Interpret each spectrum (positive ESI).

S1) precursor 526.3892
mass=58.0658 | height=12 | id=C3H8N+; mass=60.0450 | height=16 | id=C2H6NO+; mass=74.0970 | height=16 | id=C4H12N+; mass=81.0704 | height=15 | id=C6H9+; mass=93.0703 | height=16 | id=C7H9+; mass=95.0859 | height=23 | id=C7H11+; mass=105.0701 | height=11 | id=C8H9+; mass=107.0858 | height=23 | id=C8H11+; mass=109.1014 | height=25 | id=C8H13+; mass=119.0857 | height=17 | id=C9H11+; mass=121.1013 | height=23; mass=123.1170 | height=13; mass=133.1012 | height=24; mass=135.1168 | height=22; mass=137.0961 | height=17 | id=C9H13O+; mass=145.1011 | height=15; mass=147.1168 | height=18; mass=159.1168 | height=18; mass=161.1323 | height=16; mass=173.1324 | height=15; mass=175.1480 | height=15 | id=C13H19+; mass=185.1324 | height=11; mass=187.1481 | height=12 | id=C14H19+; mass=419.3304 | height=11 | id=C30H43O+; mass=468.3835 | height=100 | id=C31H50NO2+ (C2H2O2 lost); mass=469.3863 | height=24; mass=510.3945 | height=10; mass=526.3892 | height=35 | id=C33H52NO4+ precursor.
Result: Ion formula C33H52NO4+; adduct and structure open. Estimated probability 0.99. Retention time: 7.4 min.

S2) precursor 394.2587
mass=60.0450 | height=9; mass=71.0497 | height=10 | id=C4H7O+; mass=74.0970 | height=12; mass=95.0859 | height=5 | id=C7H11+; mass=107.0858 | height=4 | id=C8H11+; mass=113.0963 | height=7 | id=C7H13O+; mass=119.0857 | height=10 | id=C9H11+; mass=131.0856 | height=7; mass=145.1012 | height=6; mass=159.1167 | height=4; mass=169.1011 | height=4 | id=C13H13+; mass=199.1481 | height=19 | id=C15H19+; mass=200.1541 | height=6; mass=201.1636 | height=100 | id=C15H21+; mass=202.1670 | height=19; mass=243.2104 | height=5 | id=C18H27+; mass=253.1949 | height=6 | id=C19H25+; mass=271.2053 | height=96 | id=C19H27O+; mass=272.2086 | height=22; mass=289.2156 | height=7 | id=C19H29O2+; mass=317.2107 | height=16 | id=C20H29O3+ (C2H7NO2 lost); mass=318.2141 | height=4; mass=376.2475 | height=4.
Result: Ion formula C22H36NO5+; adduct and structure open. Estimated probability 0.99. Retention time: 7.3 min.

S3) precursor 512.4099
mass=60.0450 | height=21 | id=C2H6NO+; mass=81.0704 | height=27 | id=C6H9+; mass=93.0703 | height=21 | id=C7H9+; mass=95.0859 | height=42 | id=C7H11+; mass=107.0858 | height=45 | id=C8H11+; mass=109.1014 | height=37 | id=C8H13+; mass=119.0857 | height=37 | id=C9H11+; mass=121.1013 | height=49; mass=123.1169 | height=24; mass=133.1012 | height=43; mass=135.1168 | height=51; mass=145.1011 | height=22; mass=147.1168 | height=36; mass=149.1324 | height=19; mass=159.1168 | height=27; mass=161.1324 | height=44; mass=171.1167 | height=18; mass=173.1324 | height=25; mass=175.1480 | height=100 | id=C13H19+; mass=177.1638 | height=36 | id=C13H21+; mass=179.1431 | height=18 | id=C12H19O+; mass=187.1481 | height=18 | id=C14H19+; mass=201.1636 | height=18 | id=C15H21+; mass=227.1791 | height=28 | id=C17H23+; mass=267.2102 | height=26 | id=C20H27+; mass=421.3459 | height=39 | id=C30H45O+ (C3H9NO2 lost); mass=453.3727 | height=37 | id=C31H49O2+ (C2H5NO lost); mass=512.4130 | height=84 | id=C33H54NO3+ precursor.
Result: Ion formula probably C33H54NO3+. Estimated probability 0.84. Retention time: 7.4 min.

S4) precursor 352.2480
mass=55.0549 | height=12 | id=C4H7+; mass=60.0450 | height=32; mass=69.0705 | height=11 | id=C5H9+; mass=74.0970 | height=48; mass=81.0704 | height=15 | id=C6H9+; mass=83.0860 | height=18 | id=C6H11+; mass=93.0703 | height=9 | id=C7H9+; mass=95.0859 | height=16 | id=C7H11+; mass=107.0858 | height=11 | id=C8H11+; mass=109.1015 | height=13 | id=C8H13+; mass=119.0857 | height=9 | id=C9H11+; mass=121.1012 | height=11; mass=145.1010 | height=10; mass=147.1168 | height=18; mass=159.1168 | height=17; mass=161.1326 | height=11; mass=173.1326 | height=10; mass=197.0964 | height=10; mass=201.1638 | height=10 | id=C15H21+; mass=217.1951 | height=11 | id=C16H25+; mass=225.0909 | height=38; mass=227.1796 | height=11 | id=C17H23+; mass=243.2107 | height=14 | id=C18H27+; mass=253.1947 | height=17 | id=C19H25+ (CH9NO4 lost); mass=271.2054 | height=100 | id=C19H27O+ (CH7NO3 lost); mass=272.2087 | height=23; mass=295.1690 | height=62; mass=296.1725 | height=12.
Result: Ion formula C20H34NO4+; adduct and structure open. Estimated probability 1.00. Retention time: 7.4 min.

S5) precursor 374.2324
mass=60.0451 | height=23 | id=C2H6NO+; mass=74.0970 | height=25 | id=C4H12N+; mass=81.0704 | height=16 | id=C6H9+; mass=95.0859 | height=23 | id=C7H11+; mass=107.0858 | height=31 | id=C8H11+; mass=109.1014 | height=31 | id=C8H13+; mass=121.1013 | height=13; mass=123.1169 | height=11; mass=133.1012 | height=43; mass=135.1168 | height=10; mass=147.1169 | height=13; mass=149.0961 | height=100 | id=C10H13O+; mass=150.0995 | height=11; mass=161.0960 | height=19 | id=C11H13O+; mass=164.1064 | height=10 | id=C10H14NO+; mass=197.1325 | height=14 | id=C15H17+; mass=209.1326 | height=15 | id=C16H17+; mass=211.1481 | height=10 | id=C16H19+; mass=227.1428 | height=12 | id=C16H19O+; mass=243.2104 | height=11 | id=C18H27+; mass=251.1794 | height=19 | id=C19H23+; mass=253.1948 | height=31 | id=C19H25+; mass=269.1897 | height=83 | id=C19H25O+; mass=270.1930 | height=20; mass=271.2052 | height=21 | id=C19H27O+; mass=297.1844 | height=15 | id=C20H25O2+ (C2H7NO2 lost); mass=315.1953 | height=15 | id=C20H27O3+ (C2H5NO lost); mass=317.2094 | height=10.
Result: Ion formula C22H32NO4+; adduct and structure open. Estimated probability 0.99. Retention time: 7.5 min.

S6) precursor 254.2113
mass=60.0450 | height=100 | id=C2H6NO+; mass=69.0705 | height=13 | id=C5H9+; mass=81.0704 | height=18 | id=C6H9+; mass=83.0859 | height=8 | id=C6H11+; mass=93.0703 | height=11 | id=C7H9+; mass=95.0859 | height=27 | id=C7H11+; mass=105.0701 | height=7 | id=C8H9+; mass=107.0858 | height=14 | id=C8H11+; mass=109.1014 | height=20 | id=C8H13+; mass=119.0856 | height=7 | id=C9H11+; mass=121.1013 | height=34; mass=131.0856 | height=15; mass=133.1012 | height=9; mass=135.1168 | height=8; mass=143.0855 | height=8; mass=145.1012 | height=8; mass=147.1167 | height=8; mass=155.0853 | height=7; mass=156.0889 | height=7; mass=159.1167 | height=12; mass=171.1172 | height=9; mass=173.1324 | height=34; mass=177.1636 | height=20 | id=C13H21+ (C2H7NO2 lost); mass=185.1324 | height=15; mass=198.1359 | height=7; mass=199.1480 | height=12; mass=212.1515 | height=7; mass=240.0966 | height=22.
Result: Ion formula C15H28NO2+; adduct and structure open. Estimated probability 1.00. Retention time: 7.3 min.

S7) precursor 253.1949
mass=60.0450 | height=97; mass=69.0705 | height=36 | id=C5H9+; mass=81.0704 | height=37 | id=C6H9+; mass=83.0860 | height=14 | id=C6H11+; mass=93.0703 | height=20 | id=C7H9+; mass=95.0859 | height=56 | id=C7H11+; mass=107.0858 | height=31 | id=C8H11+; mass=109.1014 | height=39 | id=C8H13+; mass=121.1013 | height=55; mass=131.0855 | height=22; mass=133.1012 | height=18; mass=147.1167 | height=18; mass=155.0854 | height=100 | id=C12H11+ (C7H14 lost); mass=156.0887 | height=15; mass=157.1013 | height=15; mass=159.1169 | height=17; mass=169.1010 | height=26 | id=C13H13+ (C6H12 lost); mass=171.1167 | height=19; mass=173.1323 | height=19; mass=177.1637 | height=40 | id=C13H21+ (C6H4 lost); mass=183.1167 | height=25 | id=C14H15+ (C5H10 lost); mass=185.1326 | height=16; mass=197.1323 | height=77 | id=C15H17+ (C4H8 lost); mass=198.1362 | height=14; mass=199.1482 | height=19 | id=C15H19+ (C4H6 lost); mass=211.1479 | height=73 | id=C16H19+ (C3H6 lost); mass=212.1518 | height=17; mass=253.1946 | height=69 | id=C19H25+ precursor.
Result: Ion formula C19H25+; adduct and structure open. Estimated probability 1.00. Retention time: 7.4 min.

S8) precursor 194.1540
mass=60.0450 | height=11 | id=C2H6NO+; mass=81.0704 | height=5 | id=C6H9+; mass=93.0703 | height=12 | id=C7H9+; mass=107.0858 | height=6 | id=C8H11+ (C4H9NO lost); mass=110.0967 | height=6 | id=C7H12N+ (C5H8O lost); mass=124.1121 | height=7 | id=C8H14N+ (C4H6O lost); mass=135.1168 | height=18; mass=152.1432 | height=100 | id=C10H18N+ (C2H2O lost); mass=153.1467 | height=12; mass=194.1538 | height=11 | id=C12H20NO+ precursor.
Result: Ion formula C12H20NO+; adduct and structure open. Estimated probability 0.99. Retention time: 7.4 min.

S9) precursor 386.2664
mass=60.0450 | height=2 | id=C2H6NO+; mass=74.0970 | height=3 | id=C4H12N+; mass=81.0704 | height=3 | id=C6H9+; mass=83.0495 | height=1 | id=C5H7O+; mass=93.0703 | height=2 | id=C7H9+; mass=95.0859 | height=2 | id=C7H11+; mass=97.0652 | height=2 | id=C6H9O+; mass=105.0701 | height=2 | id=C8H9+; mass=107.0858 | height=2 | id=C8H11+; mass=109.1013 | height=2 | id=C8H13+; mass=119.0856 | height=2 | id=C9H11+; mass=121.1012 | height=3; mass=133.1011 | height=2; mass=135.1166 | height=2; mass=145.1012 | height=2; mass=147.0801 | height=1 | id=C10H11O+; mass=147.1167 | height=2; mass=149.0959 | height=3 | id=C10H13O+; mass=159.1168 | height=2; mass=171.1167 | height=3; mass=173.1321 | height=2; mass=211.1479 | height=2 | id=C16H19+; mass=229.1586 | height=5 | id=C16H21O+; mass=269.1895 | height=4 | id=C19H25O+; mass=269.2260 | height=2 | id=C20H29+; mass=275.1635 | height=11 | id=C17H23O3+; mass=329.2099 | height=2 | id=C19H30NaO3+ (C3H7N lost); mass=386.2657 | height=100 | id=C22H37NNaO3+ precursor.
Result: Ion formula C22H37NNaO3+; adduct and structure open. This ion alone may not settle the call. Estimated probability 0.98. Retention time: 7.4 min.

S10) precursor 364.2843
mass=60.0451 | height=8 | id=C2H6NO+; mass=69.0705 | height=8 | id=C5H9+; mass=81.0704 | height=18 | id=C6H9+; mass=84.0812 | height=16 | id=C5H10N+; mass=93.0703 | height=8 | id=C7H9+; mass=95.0859 | height=28 | id=C7H11+; mass=107.0858 | height=20 | id=C8H11+; mass=109.1014 | height=15 | id=C8H13+; mass=119.0856 | height=11 | id=C9H11+; mass=121.1013 | height=30; mass=123.1170 | height=7; mass=133.1012 | height=9; mass=135.1168 | height=12; mass=137.1324 | height=8 | id=C10H17+; mass=147.1167 | height=12; mass=149.0961 | height=12 | id=C10H13O+; mass=149.1324 | height=9; mass=151.1116 | height=8 | id=C10H15O+; mass=161.1324 | height=18; mass=163.1479 | height=28 | id=C12H19+; mass=177.1636 | height=100 | id=C13H21+; mass=178.1669 | height=17; mass=191.1790 | height=8 | id=C14H23+; mass=195.1742 | height=15 | id=C13H23O+; mass=205.1585 | height=80 | id=C14H21O+; mass=206.1620 | height=13; mass=287.2364 | height=7 | id=C20H31O+ (C2H7NO2 lost); mass=322.2736 | height=16 | id=C20H36NO2+ (C2H2O lost).
Result: Ion formula C22H38NO3+; adduct and structure open. Estimated probability 1.00. Retention time: 7.4 min.

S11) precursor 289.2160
mass=71.0497 | height=28 | id=C4H7O+; mass=81.0704 | height=21 | id=C6H9+; mass=93.0703 | height=18 | id=C7H9+; mass=95.0860 | height=25 | id=C7H11+; mass=99.0444 | height=36 | id=C5H7O2+; mass=105.0702 | height=21 | id=C8H9+; mass=107.0858 | height=21 | id=C8H11+; mass=109.1014 | height=32 | id=C8H13+; mass=119.0857 | height=19 | id=C9H11+; mass=121.1013 | height=19; mass=127.1118 | height=13 | id=C8H15O+; mass=131.0856 | height=20; mass=133.1012 | height=37; mass=135.1169 | height=14; mass=143.0855 | height=21 | id=C11H11+; mass=145.1012 | height=24; mass=147.1168 | height=17; mass=157.1012 | height=13; mass=159.1168 | height=20; mass=161.1325 | height=16; mass=173.1324 | height=100; mass=174.1358 | height=16; mass=175.1481 | height=55 | id=C13H19+; mass=185.1325 | height=28; mass=187.1482 | height=20 | id=C14H19+; mass=197.1324 | height=18; mass=199.1481 | height=27 | id=C15H19+ (C4H10O2 lost); mass=243.2105 | height=22 | id=C18H27+ (CH2O2 lost).
Result: Ion formula C19H29O2+; adduct and structure open. Estimated probability 1.00. Retention time: 7.4 min.

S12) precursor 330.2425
mass=60.0451 | height=43 | id=C2H6NO+; mass=81.0704 | height=48 | id=C6H9+; mass=93.0703 | height=36 | id=C7H9+; mass=95.0859 | height=58 | id=C7H11+; mass=107.0858 | height=87 | id=C8H11+; mass=109.1014 | height=58 | id=C8H13+; mass=119.0857 | height=40 | id=C9H11+; mass=121.0285 | height=68 | id=C7H5O2+; mass=121.1013 | height=38; mass=133.1012 | height=80; mass=145.1011 | height=32; mass=147.1168 | height=51; mass=155.0855 | height=52 | id=C12H11+; mass=159.1167 | height=55; mass=161.0960 | height=65 | id=C11H13O+; mass=171.1167 | height=36; mass=173.1325 | height=35; mass=187.1481 | height=33 | id=C14H19+; mass=197.1325 | height=80 | id=C15H17+; mass=203.1066 | height=100 | id=C13H15O2+; mass=211.1480 | height=74 | id=C16H19+; mass=215.1432 | height=35 | id=C15H19O+; mass=243.1379 | height=65 | id=C16H19O2+ (C5H13N lost); mass=253.1952 | height=41 | id=C19H25+ (C2H7NO2 lost); mass=271.2057 | height=95 | id=C19H27O+ (C2H5NO lost); mass=271.2418 | height=44 | id=C20H31+ (CHNO2 lost); mass=285.1845 | height=45 | id=C19H25O2+ (C2H7N lost); mass=287.2000 | height=34 | id=C19H27O2+ (C2H5N lost).
Result: Ion formula probably C21H32NO2+. Estimated probability 0.87. Retention time: 7.5 min.

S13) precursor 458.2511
mass=57.0706 | height=6 | id=C4H9+; mass=74.0970 | height=57 | id=C4H12N+; mass=171.1167 | height=18; mass=183.1167 | height=6 | id=C14H15+; mass=211.1480 | height=9 | id=C16H19+; mass=230.1538 | height=10 | id=C15H20NO+; mass=267.2104 | height=100 | id=C20H27+; mass=268.2138 | height=23; mass=326.2475 | height=21 | id=C22H32NO+; mass=327.2510 | height=5.
Result: Ion formula C24H37NNaO6+; adduct and structure open. This ion alone may not settle the call. Estimated probability 0.91. Retention time: 7.4 min.

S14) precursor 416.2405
mass=57.0705 | height=2 | id=C4H9+; mass=60.0450 | height=12 | id=C2H6NO+; mass=74.0970 | height=16 | id=C4H12N+; mass=81.0704 | height=5 | id=C6H9+; mass=93.0703 | height=9 | id=C7H9+; mass=95.0859 | height=14 | id=C7H11+; mass=105.0703 | height=3 | id=C8H9+; mass=107.0858 | height=10 | id=C8H11+; mass=109.1014 | height=8 | id=C8H13+; mass=119.0858 | height=3 | id=C9H11+; mass=121.1013 | height=11; mass=133.1013 | height=3; mass=135.1169 | height=14; mass=145.1012 | height=2; mass=147.1170 | height=2; mass=149.0961 | height=16 | id=C10H13O+; mass=151.0614 | height=3; mass=159.1171 | height=2; mass=173.0964 | height=2 | id=C12H13O+; mass=181.1219 | height=3 | id=C11H17O2+; mass=191.1063 | height=2 | id=C12H15O2+; mass=199.1119 | height=2 | id=C14H15O+; mass=241.1586 | height=7 | id=C17H21O+; mass=249.1084 | height=2; mass=281.1900 | height=2 | id=C20H25O+; mass=299.1999 | height=2 | id=C20H27O2+; mass=357.2030 | height=8 | id=C20H30NaO4+ (C2H5NO lost); mass=416.2402 | height=100 | id=C22H35NNaO5+ precursor.
Result: Ion formula C22H35NNaO5+; adduct and structure open. This ion alone may not settle the call. Estimated probability 0.97. Retention time: 7.3 min.

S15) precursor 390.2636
mass=57.0705 | height=12 | id=C4H9+; mass=60.0450 | height=35 | id=C2H6NO+; mass=67.0549 | height=11 | id=C5H7+; mass=69.0705 | height=12 | id=C5H9+; mass=74.0970 | height=100 | id=C4H12N+; mass=79.0547 | height=9 | id=C6H7+; mass=81.0704 | height=24 | id=C6H9+; mass=91.0547 | height=11 | id=C7H7+; mass=93.0703 | height=16 | id=C7H9+; mass=95.0859 | height=23 | id=C7H11+; mass=105.0701 | height=19 | id=C8H9+; mass=107.0857 | height=18 | id=C8H11+; mass=109.1015 | height=18 | id=C8H13+; mass=119.0856 | height=18 | id=C9H11+; mass=121.1012 | height=19; mass=123.1169 | height=11; mass=131.0857 | height=9; mass=133.1013 | height=18; mass=135.1168 | height=14; mass=145.1012 | height=16; mass=147.1168 | height=17; mass=149.1325 | height=11; mass=159.1167 | height=15; mass=161.1326 | height=11; mass=173.1324 | height=10; mass=253.1948 | height=8 | id=C19H25+; mass=271.2043 | height=8; mass=273.2209 | height=16 | id=C19H29O+.
Result: Ion formula C23H36NO4+; adduct and structure open. Estimated probability 0.99. Retention time: 7.4 min.

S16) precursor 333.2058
mass=60.0450 | height=16; mass=69.0705 | height=18 | id=C5H9+; mass=71.0497 | height=32 | id=C4H7O+; mass=81.0704 | height=37 | id=C6H9+; mass=89.0601 | height=66; mass=93.0703 | height=42 | id=C7H9+; mass=95.0859 | height=41 | id=C7H11+; mass=105.0702 | height=29 | id=C8H9+; mass=107.0858 | height=36 | id=C8H11+; mass=109.1014 | height=57 | id=C8H13+; mass=119.0856 | height=36 | id=C9H11+; mass=121.1013 | height=51; mass=131.0855 | height=19; mass=133.1012 | height=27; mass=135.1168 | height=17; mass=145.1011 | height=40; mass=147.1167 | height=26; mass=159.1166 | height=30; mass=161.1325 | height=20; mass=165.0909 | height=20 | id=C10H13O2+; mass=173.1323 | height=31; mass=199.1478 | height=24 | id=C15H19+; mass=201.1636 | height=100 | id=C15H21+; mass=269.1898 | height=25 | id=C19H25O+ (CH2O2 + H2O lost); mass=271.2045 | height=23; mass=287.1998 | height=30; mass=315.1948 | height=17; mass=333.2043 | height=30 | id=C20H29O4+ precursor.
Result: Ion C20H29O4+, likely [M+H]+ of C20H28O4; structure open. Estimated probability 0.77. Retention time: 7.5 min.
Possible structures for C20H28O4 [M+H]+ (probability): 0.07 Marrubiin, CC1CC2OC(=O)C3(C)CCCC(C)(C23)C1(O)CCc1ccoc1; 0.07 CC(C)(O)c1ccc2c(c1)C(O)CC1C(C)(C(=O)O)CCCC21C; 0.86 something else

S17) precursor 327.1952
mass=60.0450 | height=8; mass=81.0704 | height=13 | id=C6H9+; mass=95.0859 | height=11 | id=C7H11+; mass=107.0858 | height=10 | id=C8H11+; mass=109.1015 | height=10 | id=C8H13+; mass=121.1013 | height=9; mass=131.0856 | height=10; mass=133.1012 | height=14; mass=145.1012 | height=8; mass=147.0804 | height=18 | id=C10H11O+; mass=157.1012 | height=10; mass=159.0804 | height=100 | id=C11H11O+; mass=160.0837 | height=13; mass=161.0961 | height=46 | id=C11H13O+; mass=173.1324 | height=11; mass=185.0960 | height=50 | id=C13H13O+; mass=185.1323 | height=7; mass=186.0995 | height=8; mass=197.1321 | height=7 | id=C15H17+; mass=211.1119 | height=13 | id=C15H15O+; mass=252.1507 | height=16 | id=C18H20O+•; mass=253.1949 | height=9 | id=C19H25+ (C2H2O3 lost); mass=267.1744 | height=18 | id=C19H23O+ (C2H4O2 lost); mass=269.1895 | height=7 | id=C19H25O+ (C2H2O2 lost); mass=269.2262 | height=10; mass=271.2057 | height=97 | id=C19H27O+ (C2O2 lost); mass=271.2406 | height=9; mass=327.1953 | height=36 | id=C21H27O3+ precursor.
Result: Ion formula C21H27O3+; adduct and structure open. Estimated probability 1.00. Retention time: 7.4 min.
Possible structures for C21H26O3 [M+H]+ (probability): 0.07 COC(=O)C1(C)CCCC2(C)c3ccc(C=CC=O)cc3CCC12; 0.06 C=C(C)c1ccc2c(c1)C(=O)CC1C(C)(C(=O)OC)CCCC21C (in silico); 0.87 something else

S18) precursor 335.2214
mass=60.0450 | height=25; mass=69.0704 | height=27 | id=C5H9+; mass=81.0704 | height=45 | id=C6H9+; mass=93.0703 | height=39 | id=C7H9+; mass=95.0859 | height=50 | id=C7H11+; mass=105.0701 | height=27 | id=C8H9+; mass=107.0858 | height=52 | id=C8H11+; mass=109.1015 | height=61 | id=C8H13+; mass=119.0856 | height=38 | id=C9H11+; mass=121.1013 | height=83; mass=123.1169 | height=48; mass=133.1012 | height=38; mass=135.1168 | height=39; mass=145.1011 | height=44; mass=147.1168 | height=73; mass=159.1167 | height=44; mass=161.1324 | height=41; mass=163.1116 | height=30 | id=C11H15O+; mass=173.1324 | height=35; mass=181.1220 | height=26 | id=C11H17O2+; mass=187.1479 | height=30 | id=C14H19+; mass=201.1637 | height=27 | id=C15H21+; mass=243.2103 | height=50 | id=C18H27+ (C2H4O4 lost); mass=253.1949 | height=34 | id=C19H25+ (CH6O4 lost); mass=255.2104 | height=40 | id=C19H27+ (CH4O4 lost); mass=271.2053 | height=100 | id=C19H27O+ (CH2O2 + H2O lost); mass=272.2085 | height=25; mass=317.2105 | height=26 | id=C20H29O3+ (H2O lost).
Result: Ion C20H31O4+, likely [M+H]+ of C20H30O4; structure open. Estimated probability 0.92. Retention time: 7.3 min.
Possible structures for C20H30O4 [M+H]+ (probability): 0.13 C=CC1(C)CC(O)C2(CCC3C(C)(C(=O)O)CCCC3(C)C2=O)C1; 0.06 CC1(C(=O)O)CCCC2(C)C3CCC4CC3(CCC12)CC4C(=O)O; 0.05 CC(C)C1=CC23CCC4C(C)(C(=O)O)CCCC4(C)C2CC1OO3; 0.04 CC1C(=O)C23CCC4C(C)(C(=O)O)CCCC4(C)C2(O)CCC1C3; 0.03 Agathic acid, C=C1CCC2C(C)(C(=O)O)CCCC2(C)C1CCC(C)=CC(=O)O; 0.69 something else

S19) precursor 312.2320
mass=60.0451 | height=16 | id=C2H6NO+; mass=81.0704 | height=15 | id=C6H9+; mass=95.0859 | height=26 | id=C7H11+; mass=105.0702 | height=16 | id=C8H9+; mass=107.0858 | height=27 | id=C8H11+; mass=109.1014 | height=40 | id=C8H13+; mass=119.0857 | height=15 | id=C9H11+; mass=121.1013 | height=25; mass=131.0856 | height=32; mass=133.1012 | height=26; mass=145.1011 | height=17; mass=147.1168 | height=73; mass=155.0855 | height=25 | id=C12H11+; mass=157.1012 | height=20; mass=159.1167 | height=19; mass=171.1167 | height=23; mass=173.1324 | height=21; mass=183.1168 | height=18 | id=C14H15+; mass=185.1327 | height=11; mass=197.1324 | height=24 | id=C15H17+; mass=199.1483 | height=11 | id=C15H19+; mass=211.1480 | height=27 | id=C16H19+; mass=227.1429 | height=13 | id=C16H19O+ (C5H11N lost); mass=253.1948 | height=100 | id=C19H25+ (C2H5NO lost); mass=254.1980 | height=23; mass=255.2103 | height=48 | id=C19H27+ (C2H3NO lost); mass=269.1892 | height=16; mass=312.2310 | height=26 | id=C21H30NO+ precursor.
Result: Ion formula C21H30NO+; adduct and structure open. Estimated probability 0.94. Retention time: 7.3 min.

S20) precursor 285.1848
mass=69.0705 | height=43 | id=C5H9+; mass=81.0704 | height=83 | id=C6H9+; mass=85.0653 | height=100 | id=C5H9O+; mass=93.0703 | height=42 | id=C7H9+; mass=95.0859 | height=57 | id=C7H11+; mass=105.0701 | height=29 | id=C8H9+; mass=107.0858 | height=41 | id=C8H11+; mass=109.1014 | height=43 | id=C8H13+; mass=119.0857 | height=38 | id=C9H11+; mass=121.1013 | height=38; mass=123.1168 | height=25; mass=131.0855 | height=28; mass=133.1012 | height=35; mass=143.0853 | height=26 | id=C11H11+; mass=145.1012 | height=39; mass=147.1167 | height=32; mass=149.0960 | height=58 | id=C10H13O+; mass=157.1012 | height=27; mass=159.1168 | height=38; mass=171.1166 | height=58; mass=173.1324 | height=43; mass=185.0960 | height=44 | id=C13H13O+; mass=185.1323 | height=33; mass=199.1479 | height=35 | id=C15H19+ (C4H6O2 lost); mass=225.1273 | height=30 | id=C16H17O+ (C3H8O lost); mass=227.1428 | height=47 | id=C16H19O+ (C3H6O lost); mass=241.1947 | height=41 | id=C18H25+ (CO2 lost); mass=285.1844 | height=32 | id=C19H25O2+ precursor.
Result: Ion formula C19H25O2+; adduct and structure open. Estimated probability 1.00. Retention time: 7.4 min.

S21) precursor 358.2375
mass=60.0451 | height=11 | id=C2H6NO+; mass=95.0859 | height=10 | id=C7H11+; mass=107.0858 | height=19 | id=C8H11+; mass=109.1014 | height=25 | id=C8H13+; mass=121.1013 | height=14; mass=131.0856 | height=20; mass=133.1011 | height=9; mass=145.1011 | height=8; mass=146.0959 | height=9 | id=C10H12N+; mass=148.0755 | height=11 | id=C9H10NO+; mass=171.1167 | height=17; mass=174.0912 | height=15 | id=C11H12NO+; mass=179.0701 | height=14 | id=C10H11O3+; mass=188.1068 | height=100 | id=C12H14NO+; mass=189.1102 | height=14; mass=190.1227 | height=27 | id=C12H16NO+; mass=201.0910 | height=23 | id=C13H13O2+; mass=228.1744 | height=10 | id=C16H22N+; mass=230.1537 | height=74 | id=C15H20NO+; mass=231.1570 | height=14; mass=253.1950 | height=21 | id=C19H25+; mass=270.1856 | height=34 | id=C18H24NO+ (C4H8O2 lost); mass=299.2002 | height=34 | id=C20H27O2+ (C2H5NO lost); mass=300.2028 | height=9; mass=301.2153 | height=12; mass=312.2318 | height=28 | id=C21H30NO+ (CH2O2 lost); mass=343.1900 | height=17; mass=358.2365 | height=9 | id=C22H32NO3+ precursor.
Result: Ion formula C22H32NO3+; adduct and structure open. Estimated probability 1.00. Retention time: 7.4 min.

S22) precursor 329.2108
mass=60.0451 | height=10; mass=81.0704 | height=19 | id=C6H9+; mass=95.0859 | height=18 | id=C7H11+; mass=107.0858 | height=26 | id=C8H11+; mass=109.1015 | height=18 | id=C8H13+; mass=119.0857 | height=11 | id=C9H11+; mass=121.1013 | height=11; mass=123.1169 | height=8; mass=133.1012 | height=17; mass=147.0804 | height=27 | id=C10H11O+; mass=147.1167 | height=12; mass=149.0961 | height=17 | id=C10H13O+; mass=161.0961 | height=12 | id=C11H13O+; mass=171.0804 | height=9 | id=C12H11O+; mass=175.1118 | height=35 | id=C12H15O+; mass=187.1117 | height=9 | id=C13H15O+; mass=189.1273 | height=26 | id=C13H17O+; mass=201.1275 | height=11 | id=C14H17O+; mass=213.1274 | height=10 | id=C15H17O+; mass=227.1428 | height=22 | id=C16H19O+; mass=269.1897 | height=100 | id=C19H25O+ (C2H4O2 lost); mass=270.1936 | height=24; mass=271.2043 | height=13; mass=271.2415 | height=16; mass=285.1848 | height=8 | id=C19H25O2+ (C2H4O lost); mass=297.1846 | height=12 | id=C20H25O2+ (CH4O lost); mass=299.1634 | height=12; mass=329.2105 | height=15 | id=C21H29O3+ precursor.
Result: Ion formula C21H29O3+; adduct and structure open. Estimated probability 1.00. Retention time: 7.4 min.

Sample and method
Source given for the study: environmental samples
Instrument: Q Exactive HF
Preparation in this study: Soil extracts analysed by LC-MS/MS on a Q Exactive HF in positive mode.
Material: forest soil
Method: positive mode LC-MS/MS, Q Exactive HF
Setting: forest
Study: Tuebingen Forest Soil Meta-Metabolome
Tags: Soil, Meta-Metabolome
